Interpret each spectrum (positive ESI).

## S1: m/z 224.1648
150.0912 3 C9H12NO+ (loss of C4H10O)
152.1071 3 C9H14NO+ (loss of C4H8O)
163.0994 3
164.1070 21 C10H14NO+ (loss of C3H8O)
178.1226 4 C11H16NO+ (loss of C2H6O)
206.1541 65 C13H20NO+ (loss of H2O)
224.1647 100 precursor
What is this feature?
Likely formula C13H21NO2 ([M+H]+, ion C13H22NO2+). tR 482 s.

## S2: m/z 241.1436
93.0700 12 C7H9+ (loss of C6H12O4)
95.0856 11 C7H11+ (loss of C6H10O4)
107.0856 31 C8H11+ (loss of C5H10O4)
109.1013 10 C8H13+ (loss of C5H8O4)
119.0856 17 C9H11+ (loss of C4H10O4)
121.1012 100 C9H13+ (loss of C4H8O4)
123.0805 14 C8H11O+ (loss of C5H10O3)
125.0961 37 C8H13O+ (loss of C5H8O3)
133.1012 10 C10H13+ (loss of C3H8O4)
135.1169 99 C10H15+ (loss of C3H6O4)
145.1012 16 C11H13+ (loss of C2H8O4)
153.1275 11 C10H17O+ (loss of C3H4O3)
159.1170 15 C12H15+ (loss of CH6O4)
161.0960 9 C11H13O+ (loss of C2H8O3)
163.1118 48 C11H15O+ (loss of C2H6O3)
165.0911 14 C10H13O2+ (loss of C3H8O2)
167.0704 10 C9H11O3+ (loss of C4H10O)
177.1274 25 C12H17O+ (loss of CH2O2 + H2O)
181.1224 38 C11H17O2+ (loss of C2H4O2)
205.1225 56 C13H17O2+ (loss of 2 H2O)
223.1331 35 C13H19O3+ (loss of H2O)
241.1435 66 precursor
Which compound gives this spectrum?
Likely formula C13H20O4 ([M+H]+, ion C13H21O4+). tR 483 s.

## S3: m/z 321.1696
119.0856 19 C9H11+
145.1012 18 C11H13+ (loss of C7H12O5)
157.1015 17 C12H13+ (loss of C6H12O5)
159.1167 18 C12H15+ (loss of C6H10O5)
173.0962 24 C12H13O+ (loss of C6H12O4)
187.1118 18 C13H15O+ (loss of C5H10O4)
201.0910 22 C13H13O2+ (loss of C5H12O3)
201.1275 24 C14H17O+ (loss of C4H8O4)
215.1072 20 C14H15O2+ (loss of C4H10O3)
215.1431 25 C15H19O+ (loss of C3H6O4)
229.1222 21 C15H17O2+ (loss of C3H8O3)
243.1381 38 C16H19O2+ (loss of C2H6O3)
257.1537 27 C17H21O2+ (loss of CH2O2 + H2O)
261.1116 20 C15H17O4+ (loss of C3H8O)
261.1482 26 C16H21O3+ (loss of C2H4O2)
271.1330 16 C17H19O3+ (loss of CH6O2)
275.1641 35 C17H23O3+ (loss of CH2O2)
285.1486 20 C18H21O3+ (loss of 2 H2O)
289.1075 18
289.1436 24 C17H21O4+ (loss of CH4O)
303.1592 49 C18H23O4+ (loss of H2O)
321.1695 100 precursor
What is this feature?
Likely formula C18H24O5 ([M+H]+, ion C18H25O5+). tR 471 s.

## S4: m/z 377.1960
81.0700 18 C6H9+
169.1015 18 C13H13+
183.1172 18 C14H15+ (loss of C7H14O6)
189.0913 17 C12H13O2+ (loss of C9H16O4)
211.1119 24 C15H15O+ (loss of C6H14O5)
229.1218 17 C15H17O2+ (loss of C6H12O4)
239.1436 23 C17H19O+ (loss of C4H10O5)
257.1531 20 C17H21O2+ (loss of C4H8O4)
281.1536 20 C19H21O2+ (loss of C2H8O4)
285.1484 17 C18H21O3+ (loss of C3H8O3)
299.1281 19 C18H19O4+ (loss of C3H10O2)
299.1647 30 C19H23O3+ (loss of C2H6O3)
313.1798 23 C20H25O3+ (loss of CH2O2 + H2O)
317.1750 22 C19H25O4+ (loss of C2H4O2)
327.1595 27 C20H23O4+ (loss of CH6O2)
331.1907 19 C20H27O4+ (loss of CH2O2)
341.1749 22 C21H25O4+ (loss of 2 H2O)
345.1371 22
345.1678 26
359.1474 20
359.1856 40 C21H27O5+ (loss of H2O)
377.1956 100 precursor
Identity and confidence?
Ion formula C21H29O6+; adduct and structure open. tR 489 s.

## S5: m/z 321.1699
109.0650 16 C7H9O+
119.0857 15 C9H11+
157.1015 16 C12H13+ (loss of C6H12O5)
159.0809 16 C11H11O+ (loss of C7H14O4)
159.1173 18 C12H15+ (loss of C6H10O5)
173.0966 17 C12H13O+ (loss of C6H12O4)
173.1329 18 C13H17+ (loss of C5H8O5)
187.1121 17 C13H15O+ (loss of C5H10O4)
201.0906 16 C13H13O2+ (loss of C5H12O3)
201.1277 19 C14H17O+ (loss of C4H8O4)
215.1076 20 C14H15O2+ (loss of C4H10O3)
215.1432 20 C15H19O+ (loss of C3H6O4)
229.1231 18 C15H17O2+ (loss of C3H8O3)
243.1380 27 C16H19O2+ (loss of C2H6O3)
257.1537 28 C17H21O2+ (loss of CH2O2 + H2O)
261.1489 26 C16H21O3+ (loss of C2H4O2)
275.1645 27 C17H23O3+ (loss of CH2O2)
285.1487 18 C18H21O3+ (loss of 2 H2O)
289.1437 22 C17H21O4+ (loss of CH4O)
303.1237 16
303.1593 49 C18H23O4+ (loss of H2O)
321.1692 100 precursor
What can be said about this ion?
Ion formula C18H25O5+; adduct and structure open. tR 480 s.

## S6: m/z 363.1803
107.0859 12 C8H11+
121.1010 13 C9H13+
123.0806 16 C8H11O+
145.1013 15 C11H13+
157.1010 14 C12H13+
171.1166 12 C13H15+ (loss of C7H12O6)
187.1122 12 C13H15O+ (loss of C7H12O5)
211.1119 13 C15H15O+ (loss of C5H12O5)
239.1426 15 C17H19O+ (loss of C3H8O5)
243.1382 16 C16H19O2+ (loss of C4H8O4)
257.1543 20 C17H21O2+ (loss of C3H6O4)
267.1385 16 C18H19O2+ (loss of C2H8O4)
271.1692 15 C18H23O2+ (loss of C2H4O4)
285.1483 20 C18H21O3+ (loss of C2H6O3)
299.1640 21 C19H23O3+ (loss of CH2O2 + H2O)
303.1590 17 C18H23O4+ (loss of C2H4O2)
317.1746 19 C19H25O4+ (loss of CH2O2)
327.1585 16 C20H23O4+ (loss of 2 H2O)
331.1546 23 C19H23O5+ (loss of CH4O)
345.1698 37 C20H25O5+ (loss of H2O)
345.2070 13
363.1790 100 precursor
What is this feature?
Ion formula C20H27O6+; adduct and structure open. tR 488 s.

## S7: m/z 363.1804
83.0493 43 C5H7O+
119.0857 13 C9H11+
133.1010 14 C10H13+
157.1017 12 C12H13+
161.0959 14 C11H13O+
171.1164 13 C13H15+ (loss of C7H12O6)
183.1168 13 C14H15+ (loss of C6H12O6)
201.1272 12 C14H17O+ (loss of C6H10O5)
225.1280 14 C16H17O+ (loss of C4H10O5)
229.1223 14 C15H17O2+ (loss of C5H10O4)
243.1384 17 C16H19O2+ (loss of C4H8O4)
257.1541 16 C17H21O2+ (loss of C3H6O4)
271.1331 12 C17H19O3+ (loss of C3H8O3)
271.1693 16 C18H23O2+ (loss of C2H4O4)
285.1484 21 C18H21O3+ (loss of C2H6O3)
299.1641 24 C19H23O3+ (loss of CH2O2 + H2O)
303.1591 16 C18H23O4+ (loss of C2H4O2)
317.1750 19 C19H25O4+ (loss of CH2O2)
327.1587 16 C20H23O4+ (loss of 2 H2O)
331.1544 16 C19H23O5+ (loss of CH4O)
345.1697 35 C20H25O5+ (loss of H2O)
363.1789 100 precursor
What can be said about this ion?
Ion formula C20H27O6+; adduct and structure open. tR 474 s.

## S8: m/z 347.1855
107.0857 11 C8H11+
157.1013 12 C12H13+ (loss of C8H14O5)
199.1117 13 C14H15O+ (loss of C6H12O4)
203.1060 10 C13H15O2+ (loss of C7H12O3)
213.1279 11 C15H17O+ (loss of C5H10O4)
227.1069 14 C15H15O2+ (loss of C5H12O3)
227.1429 10 C16H19O+ (loss of C4H8O4)
241.1224 15 C16H17O2+ (loss of C4H10O3)
241.1592 12 C17H21O+ (loss of C3H6O4)
255.1379 11 C17H19O2+ (loss of C3H8O3)
269.1176 10 C17H17O3+ (loss of C3H10O2)
269.1536 19 C18H21O2+ (loss of C2H6O3)
283.1692 16 C19H23O2+ (loss of CH2O2 + H2O)
287.1282 12 C17H19O4+ (loss of C3H8O)
287.1645 14 C18H23O3+ (loss of C2H4O2)
291.1233 14 C16H19O5+ (loss of C4H8)
301.1801 23 C19H25O3+ (loss of CH2O2)
311.1639 12 C20H23O3+ (loss of 2 H2O)
315.1226 11
315.1592 27 C19H23O4+ (loss of CH4O)
329.1747 35 C20H25O4+ (loss of H2O)
347.1849 100 precursor
What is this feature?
Ion formula C20H27O5+; adduct and structure open. tR 484 s.

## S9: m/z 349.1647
123.0806 12 C8H11O+
171.1167 13 C13H15+ (loss of C6H10O6)
173.0961 12 C12H13O+ (loss of C7H12O5)
183.1167 14 C14H15+ (loss of C5H10O6)
185.1321 12 C14H17+ (loss of C5H8O6)
211.1126 13 C15H15O+ (loss of C4H10O5)
229.1224 12 C15H17O2+ (loss of C4H8O4)
243.1385 20 C16H19O2+ (loss of C3H6O4)
257.1170 12 C16H17O3+ (loss of C3H8O3)
257.1539 15 C17H21O2+ (loss of C2H4O4)
271.1330 22 C17H19O3+ (loss of C2H6O3)
271.1646 14
275.0890 14
285.1484 15 C18H21O3+ (loss of CH2O2 + H2O)
285.1845 14
289.1436 15 C17H21O4+ (loss of C2H4O2)
303.1590 17 C18H23O4+ (loss of CH2O2)
313.1436 12 C19H21O4+ (loss of 2 H2O)
317.1383 17 C18H21O5+ (loss of CH4O)
331.1538 28 C19H23O5+ (loss of H2O)
331.1907 21
349.1638 100 precursor
Identity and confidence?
Ion formula C19H25O6+; adduct and structure open. tR 474 s.

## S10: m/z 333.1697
95.0492 24 C6H7O+
107.0859 12 C8H11+
137.0597 14 C8H9O2+ (loss of C11H16O3)
145.1012 13 C11H13+ (loss of C8H12O5)
157.1014 14 C12H13+ (loss of C7H12O5)
171.1165 15 C13H15+ (loss of C6H10O5)
185.1326 11 C14H17+ (loss of C5H8O5)
199.1116 13 C14H15O+ (loss of C5H10O4)
209.1329 12 C16H17+ (loss of C3H8O5)
213.1277 14 C15H17O+ (loss of C4H8O4)
227.1062 13 C15H15O2+ (loss of C4H10O3)
227.1427 15 C16H19O+ (loss of C3H6O4)
255.1384 22 C17H19O2+ (loss of C2H6O3)
259.1343 12
269.1535 15 C18H21O2+ (loss of CH2O2 + H2O)
273.1485 21 C17H21O3+ (loss of C2H4O2)
287.1640 23 C18H23O3+ (loss of CH2O2)
287.1998 12
301.1436 17 C18H21O4+ (loss of CH4O)
315.1590 36 C19H23O4+ (loss of H2O)
315.1956 18
333.1684 100 precursor
Annotation?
Ion formula C19H25O5+; adduct and structure open. tR 489 s.

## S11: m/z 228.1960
81.0701 40 C6H9+ (loss of C7H17NO2)
83.0857 35 C6H11+ (loss of C7H15NO2)
93.0700 12 C7H9+ (loss of C6H17NO2)
95.0856 100 C7H11+ (loss of C6H15NO2)
97.0648 8 C6H9O+ (loss of C7H17NO)
97.1012 28 C7H13+ (loss of C6H13NO2)
105.0699 7 C8H9+ (loss of C5H17NO2)
107.0856 8 C8H11+ (loss of C5H15NO2)
109.1012 64 C8H13+ (loss of C5H13NO2)
111.0805 10 C7H11O+ (loss of C6H15NO)
119.0856 19 C9H11+ (loss of C4H15NO2)
121.1012 6 C9H13+ (loss of C4H13NO2)
123.1168 8 C9H15+ (loss of C4H11NO2)
133.1012 23 C10H13+ (loss of C3H13NO2)
137.0961 9
147.1168 12 C11H15+ (loss of C2H11NO2)
149.1325 7 C11H17+ (loss of C2H9NO2)
151.1482 11 C11H19+ (loss of C2H7NO2)
175.1482 70 C13H19+ (loss of 2 H2O + NH3)
193.1587 25 C13H21O+ (loss of H2O + NH3)
211.1694 9 C13H23O2+ (loss of NH3)
228.1958 11 precursor
What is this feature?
Ion formula C13H26NO2+; adduct and structure open. Class: Fatty Acyls. tR 484 s.

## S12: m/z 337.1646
151.0755 18 C9H11O2+ (loss of C9H14O4)
157.1013 18 C12H13+ (loss of C6H12O6)
171.1169 19 C13H15+ (loss of C5H10O6)
189.1271 18 C13H17O+ (loss of C5H8O5)
199.1121 19 C14H15O+ (loss of C4H10O5)
203.1068 18 C13H15O2+ (loss of C5H10O4)
217.1217 23 C14H17O2+ (loss of C4H8O4)
231.1381 22 C15H19O2+ (loss of C3H6O4)
235.1331 39 C14H19O3+ (loss of C4H6O3)
241.1228 21 C16H17O2+ (loss of C2H8O4)
245.1179 17 C15H17O3+ (loss of C3H8O3)
245.1538 18 C16H21O2+ (loss of C2H4O4)
259.1329 32 C16H19O3+ (loss of C2H6O3)
273.1488 19 C17H21O3+ (loss of CH2O2 + H2O)
277.1438 22 C16H21O4+ (loss of C2H4O2)
287.1278 18 C17H19O4+ (loss of CH6O2)
291.1589 18 C17H23O4+ (loss of CH2O2)
301.1432 18 C18H21O4+ (loss of 2 H2O)
305.1386 23 C17H21O5+ (loss of CH4O)
319.1536 34 C18H23O5+ (loss of H2O)
319.1905 22
337.1628 100 precursor
What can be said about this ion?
Ion formula C18H25O6+; adduct and structure open. tR 467 s.

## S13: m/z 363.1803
109.0649 12 C7H9O+
119.0854 12 C9H11+
145.1015 13 C11H13+
171.1169 14 C13H15+ (loss of C7H12O6)
173.0962 13 C12H13O+ (loss of C8H14O5)
187.1116 14 C13H15O+ (loss of C7H12O5)
225.1273 16 C16H17O+ (loss of C4H10O5)
239.1437 16 C17H19O+ (loss of C3H8O5)
243.1376 16 C16H19O2+ (loss of C4H8O4)
257.1539 16 C17H21O2+ (loss of C3H6O4)
267.1382 13 C18H19O2+ (loss of C2H8O4)
271.1329 14 C17H19O3+ (loss of C3H8O3)
271.1678 15
285.1485 27 C18H21O3+ (loss of C2H6O3)
299.1641 26 C19H23O3+ (loss of CH2O2 + H2O)
303.1591 17 C18H23O4+ (loss of C2H4O2)
313.1432 12 C19H21O4+ (loss of CH6O2)
317.1747 24 C19H25O4+ (loss of CH2O2)
327.1591 21 C20H23O4+ (loss of 2 H2O)
331.1547 15 C19H23O5+ (loss of CH4O)
345.1696 36 C20H25O5+ (loss of H2O)
363.1792 100 precursor
Best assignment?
Ion formula C20H27O6+; adduct and structure open. tR 467 s.

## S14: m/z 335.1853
145.1014 24 C11H13+ (loss of C8H14O5)
157.1013 21 C12H13+ (loss of C7H14O5)
159.1169 22 C12H15+ (loss of C7H12O5)
161.0958 21 C11H13O+ (loss of C8H14O4)
171.1165 24 C13H15+ (loss of C6H12O5)
187.1117 24 C13H15O+ (loss of C6H12O4)
201.1275 21 C14H17O+ (loss of C5H10O4)
215.1073 34 C14H15O2+ (loss of C5H12O3)
215.1429 21 C15H19O+ (loss of C4H8O4)
229.1223 25 C15H17O2+ (loss of C4H10O3)
243.0653 30
243.1377 21 C16H19O2+ (loss of C3H8O3)
257.1179 23 C16H17O3+ (loss of C3H10O2)
257.1535 30 C17H21O2+ (loss of C2H6O3)
271.1693 35 C18H23O2+ (loss of CH2O2 + H2O)
275.1272 24 C16H19O4+ (loss of C3H8O)
275.1610 22
289.1433 21 C17H21O4+ (loss of C2H6O)
289.1794 31 C18H25O3+ (loss of CH2O2)
303.1596 21 C18H23O4+ (loss of CH4O)
317.1746 54 C19H25O4+ (loss of H2O)
335.1843 100 precursor
Best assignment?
Ion formula C19H27O5+; adduct and structure open. tR 487 s.

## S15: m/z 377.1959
81.0702 15 C6H9+
123.0804 17 C8H11O+
161.0966 16 C11H13O+
211.1129 17
229.1232 19 C15H17O2+ (loss of C6H12O4)
257.1537 14 C17H21O2+ (loss of C4H8O4)
267.1382 15 C18H19O2+ (loss of C3H10O4)
271.1377 17
271.1661 19
281.1532 17 C19H21O2+ (loss of C2H8O4)
285.1489 19 C18H21O3+ (loss of C3H8O3)
299.1277 19 C18H19O4+ (loss of C3H10O2)
299.1642 21 C19H23O3+ (loss of C2H6O3)
313.1800 19 C20H25O3+ (loss of CH2O2 + H2O)
317.1390 18 C18H21O5+ (loss of C3H8O)
327.1592 17 C20H23O4+ (loss of CH6O2)
331.1912 21 C20H27O4+ (loss of CH2O2)
341.1748 19 C21H25O4+ (loss of 2 H2O)
345.1324 16
345.1708 25 C20H25O5+ (loss of CH4O)
359.1855 40 C21H27O5+ (loss of H2O)
377.1960 100 precursor
Annotation?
Ion formula C21H29O6+; adduct and structure open. Class: Prenol lipids. tR 478 s.

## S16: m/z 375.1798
81.0701 7 C6H9+
95.0856 8 C7H11+
107.0856 6 C8H11+
123.0806 7 C8H11O+
133.1015 6 C10H13+
157.1015 6 C12H13+
159.1173 6 C12H15+
173.0964 6 C12H13O+
209.1333 7 C16H17+ (loss of C5H10O6)
251.1435 6 C18H19O+ (loss of C3H8O5)
255.1382 8 C17H19O2+ (loss of C4H8O4)
269.1536 9 C18H21O2+ (loss of C3H6O4)
283.1694 9 C19H23O2+ (loss of C2H4O4)
297.1489 11 C19H21O3+ (loss of C2H6O3)
311.1647 7 C20H23O3+ (loss of CH2O2 + H2O)
315.1599 8 C19H23O4+ (loss of C2H4O2)
329.1747 13 C20H25O4+ (loss of CH2O2)
339.1592 7 C21H23O4+ (loss of 2 H2O)
343.1546 10 C20H23O5+ (loss of CH4O)
357.1691 16 C21H25O5+ (loss of H2O)
357.2069 8
375.1787 100 precursor
Which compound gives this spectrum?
Ion formula C21H27O6+; adduct and structure open. tR 491 s.

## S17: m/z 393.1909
107.0856 13 C8H11+
109.0648 14 C7H9O+
119.0855 15 C9H11+
133.1012 12 C10H13+
161.0961 11 C11H13O+
171.1171 14 C13H15+
203.1065 12 C13H15O2+ (loss of C8H14O5)
255.1387 15 C17H19O2+ (loss of C4H10O5)
269.1539 15 C18H21O2+ (loss of C3H8O5)
273.1487 11 C17H21O3+ (loss of C4H8O4)
283.1328 13 C18H19O3+ (loss of C3H10O4)
287.1647 12 C18H23O3+ (loss of C3H6O4)
297.1489 16 C19H21O3+ (loss of C2H8O4)
315.1590 28 C19H23O4+ (loss of C2H6O3)
333.1699 16 C19H25O5+ (loss of C2H4O2)
343.1548 17 C20H23O5+ (loss of CH6O2)
347.1850 20 C20H27O5+ (loss of CH2O2)
357.1693 12 C21H25O5+ (loss of 2 H2O)
361.1257 14
361.1645 24 C20H25O6+ (loss of CH4O)
375.1805 25 C21H27O6+ (loss of H2O)
393.1901 100 precursor
What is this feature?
Likely formula C21H28O7 ([M+H]+, ion C21H29O7+). tR 490 s.

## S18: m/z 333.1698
157.1014 17 C12H13+ (loss of C7H12O5)
159.1167 12 C12H15+ (loss of C7H10O5)
171.1171 16 C13H15+ (loss of C6H10O5)
183.1168 12 C14H15+ (loss of C5H10O5)
185.1325 12 C14H17+ (loss of C5H8O5)
187.1118 12 C13H15O+ (loss of C6H10O4)
199.1118 12 C14H15O+ (loss of C5H10O4)
213.1274 15 C15H17O+ (loss of C4H8O4)
227.1076 15 C15H15O2+ (loss of C4H10O3)
227.1430 17 C16H19O+ (loss of C3H6O4)
241.1228 13 C16H17O2+ (loss of C3H8O3)
241.1584 13 C17H21O+ (loss of C2H4O4)
255.1379 24 C17H19O2+ (loss of C2H6O3)
269.1534 19 C18H21O2+ (loss of CH2O2 + H2O)
273.1129 12 C16H17O4+ (loss of C3H8O)
273.1487 20 C17H21O3+ (loss of C2H4O2)
287.1645 31 C18H23O3+ (loss of CH2O2)
297.1483 13 C19H21O3+ (loss of 2 H2O)
301.1436 15 C18H21O4+ (loss of CH4O)
315.1591 34 C19H23O4+ (loss of H2O)
315.1960 15
333.1685 100 precursor
Which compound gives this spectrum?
Ion formula C19H25O5+; adduct and structure open. tR 475 s.

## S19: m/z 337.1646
107.0854 16 C8H11+
157.1013 20 C12H13+ (loss of C6H12O6)
159.1171 16 C12H15+ (loss of C6H10O6)
161.0962 16 C11H13O+ (loss of C7H12O5)
171.1165 20 C13H15+ (loss of C5H10O6)
189.1277 16 C13H17O+ (loss of C5H8O5)
199.1116 20 C14H15O+ (loss of C4H10O5)
203.1067 20 C13H15O2+ (loss of C5H10O4)
217.1222 22 C14H17O2+ (loss of C4H8O4)
227.1066 17 C15H15O2+ (loss of C3H10O4)
231.1380 25 C15H19O2+ (loss of C3H6O4)
245.1174 27 C15H17O3+ (loss of C3H8O3)
259.1336 36 C16H19O3+ (loss of C2H6O3)
259.1694 18 C17H23O2+ (loss of CH2O4)
273.1482 19 C17H21O3+ (loss of CH2O2 + H2O)
277.1433 25 C16H21O4+ (loss of C2H4O2)
287.1281 20 C17H19O4+ (loss of CH6O2)
291.1591 20 C17H23O4+ (loss of CH2O2)
305.1382 29 C17H21O5+ (loss of CH4O)
319.1534 31 C18H23O5+ (loss of H2O)
319.1903 25
337.1630 100 precursor
Annotation?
Likely formula C18H24O6 ([M+H]+, ion C18H25O6+). tR 486 s.

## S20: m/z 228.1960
81.0701 41 C6H9+ (loss of C7H17NO2)
83.0857 39 C6H11+ (loss of C7H15NO2)
93.0700 12 C7H9+ (loss of C6H17NO2)
95.0856 100 C7H11+ (loss of C6H15NO2)
97.0648 9 C6H9O+ (loss of C7H17NO)
97.1012 27 C7H13+ (loss of C6H13NO2)
105.0699 7 C8H9+ (loss of C5H17NO2)
107.0856 7 C8H11+ (loss of C5H15NO2)
109.1012 65 C8H13+ (loss of C5H13NO2)
111.0805 11 C7H11O+ (loss of C6H15NO)
119.0856 18 C9H11+ (loss of C4H15NO2)
123.1168 9 C9H15+ (loss of C4H11NO2)
133.1012 22 C10H13+ (loss of C3H13NO2)
135.1168 7 C10H15+ (loss of C3H11NO2)
137.0961 9
147.1168 12 C11H15+ (loss of C2H11NO2)
149.1326 8 C11H17+ (loss of C2H9NO2)
151.1481 11 C11H19+ (loss of C2H7NO2)
175.1482 68 C13H19+ (loss of 2 H2O + NH3)
193.1587 29 C13H21O+ (loss of H2O + NH3)
211.1693 8 C13H23O2+ (loss of NH3)
228.1958 12 precursor
Identity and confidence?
Ion formula C13H26NO2+; adduct and structure open. Class: Fatty Acyls. tR 490 s.

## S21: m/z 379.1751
157.1014 11 C12H13+
171.1167 12 C13H15+
173.0964 12 C12H13O+
199.1114 14 C14H15O+ (loss of C6H12O6)
213.1272 15 C15H17O+ (loss of C5H10O6)
227.1071 11 C15H15O2+ (loss of C5H12O5)
241.1221 15 C16H17O2+ (loss of C4H10O5)
255.1375 14 C17H19O2+ (loss of C3H8O5)
259.1334 14 C16H19O3+ (loss of C4H8O4)
273.1484 15 C17H21O3+ (loss of C3H6O4)
283.1327 13 C18H19O3+ (loss of C2H8O4)
283.1689 11 C19H23O2+ (loss of CH4O5)
301.1436 16 C18H21O4+ (loss of C2H6O3)
315.1591 15 C19H23O4+ (loss of CH2O2 + H2O)
319.1543 18 C18H23O5+ (loss of C2H4O2)
333.1695 14 C19H25O5+ (loss of CH2O2)
343.1529 14
343.1909 11
347.1493 15 C19H23O6+ (loss of CH4O)
361.1646 19 C20H25O6+ (loss of H2O)
361.2024 11
379.1733 100 precursor
What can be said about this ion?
Ion formula C20H27O7+; adduct and structure open. tR 466 s.

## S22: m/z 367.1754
107.0854 21 C8H11+
109.0648 21 C7H9O+
119.0855 20 C9H11+
123.0806 23 C8H11O+
137.0586 20
145.1013 22 C11H13+
173.0962 21 C12H13O+ (loss of C7H14O6)
187.1116 29 C13H15O+ (loss of C6H12O6)
201.0915 19 C13H13O2+ (loss of C6H14O5)
215.1069 26 C14H15O2+ (loss of C5H12O5)
229.1226 33 C15H17O2+ (loss of C4H10O5)
243.1385 25 C16H19O2+ (loss of C3H8O5)
247.1331 21 C15H19O3+ (loss of C4H8O4)
257.1169 23 C16H17O3+ (loss of C3H10O4)
271.1329 23 C17H19O3+ (loss of C2H8O4)
275.1280 25 C16H19O4+ (loss of C3H8O3)
289.1435 40 C17H21O4+ (loss of C2H6O3)
307.1539 23 C17H23O5+ (loss of C2H4O2)
317.1383 27 C18H21O5+ (loss of CH6O2)
335.1488 33 C18H23O6+ (loss of CH4O)
349.1651 21 C19H25O6+ (loss of H2O)
367.1745 100 precursor
Best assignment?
Likely formula C19H26O7 ([M+H]+, ion C19H27O7+). tR 478 s.

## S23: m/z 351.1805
119.0856 17 C9H11+
145.1012 20 C11H13+
157.1016 17 C12H13+ (loss of C7H14O6)
171.1169 21 C13H15+ (loss of C6H12O6)
185.1325 21 C14H17+ (loss of C5H10O6)
199.1120 18 C14H15O+ (loss of C5H12O5)
213.1282 21 C15H17O+ (loss of C4H10O5)
217.1231 19 C14H17O2+ (loss of C5H10O4)
227.1433 18 C16H19O+ (loss of C3H8O5)
231.1378 22 C15H19O2+ (loss of C4H8O4)
245.1540 32 C16H21O2+ (loss of C3H6O4)
255.1381 19 C17H19O2+ (loss of C2H8O4)
259.1333 19 C16H19O3+ (loss of C3H8O3)
273.1488 33 C17H21O3+ (loss of C2H6O3)
287.1642 27 C18H23O3+ (loss of CH2O2 + H2O)
291.1589 19 C17H23O4+ (loss of C2H4O2)
301.1433 24 C18H21O4+ (loss of CH6O2)
305.1751 21 C18H25O4+ (loss of CH2O2)
315.1590 23 C19H23O4+ (loss of 2 H2O)
319.1545 25 C18H23O5+ (loss of CH4O)
333.1695 45 C19H25O5+ (loss of H2O)
351.1789 100 precursor
What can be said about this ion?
Likely formula C19H26O6 ([M+H]+, ion C19H27O6+). tR 480 s.

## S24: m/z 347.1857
107.0858 13 C8H11+
145.1011 12 C11H13+
185.1320 12 C14H17+ (loss of C6H10O5)
199.1120 14 C14H15O+ (loss of C6H12O4)
213.1281 13 C15H17O+ (loss of C5H10O4)
227.1072 13 C15H15O2+ (loss of C5H12O3)
227.1427 12 C16H19O+ (loss of C4H8O4)
241.1219 17 C16H17O2+ (loss of C4H10O3)
255.1382 14 C17H19O2+ (loss of C3H8O3)
269.1172 13 C17H17O3+ (loss of C3H10O2)
269.1542 23 C18H21O2+ (loss of C2H6O3)
273.1493 12 C17H21O3+ (loss of C3H6O2)
283.1693 24 C19H23O2+ (loss of CH2O2 + H2O)
287.1282 15 C17H19O4+ (loss of C3H8O)
287.1645 14 C18H23O3+ (loss of C2H4O2)
301.1440 14 C18H21O4+ (loss of C2H6O)
301.1803 23 C19H25O3+ (loss of CH2O2)
311.1642 19 C20H23O3+ (loss of 2 H2O)
315.1595 16 C19H23O4+ (loss of CH4O)
329.1379 18
329.1751 41 C20H25O4+ (loss of H2O)
347.1848 100 precursor
Which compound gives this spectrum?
Ion formula C20H27O5+; adduct and structure open. tR 468 s.

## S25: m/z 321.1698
83.0857 26 C6H11+
89.0598 100
97.1013 51 C7H13+
111.1168 10 C8H15+
119.0857 10 C9H11+
133.0860 26
133.1010 11 C10H13+ (loss of C8H12O5)
151.0966 55 C6H15O4+ (loss of C12H10O)
159.1167 11 C12H15+ (loss of C6H10O5)
173.0964 14 C12H13O+ (loss of C6H12O4)
201.1275 11 C14H17O+ (loss of C4H8O4)
215.1073 12 C14H15O2+ (loss of C4H10O3)
215.1432 16 C15H19O+ (loss of C3H6O4)
229.1223 13 C15H17O2+ (loss of C3H8O3)
243.1381 18 C16H19O2+ (loss of C2H6O3)
257.1537 19 C17H21O2+ (loss of CH2O2 + H2O)
261.1118 12 C15H17O4+ (loss of C3H8O)
261.1486 16 C16H21O3+ (loss of C2H4O2)
275.1642 17 C17H23O3+ (loss of CH2O2)
289.1438 14 C17H21O4+ (loss of CH4O)
303.1592 23 C18H23O4+ (loss of H2O)
321.1689 46 precursor
What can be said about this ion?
Likely formula C18H24O5 ([M+H]+, ion C18H25O5+). tR 489 s.

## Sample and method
Source given for the study: environmental samples
Mass spectrometer: Q Exactive
Extract: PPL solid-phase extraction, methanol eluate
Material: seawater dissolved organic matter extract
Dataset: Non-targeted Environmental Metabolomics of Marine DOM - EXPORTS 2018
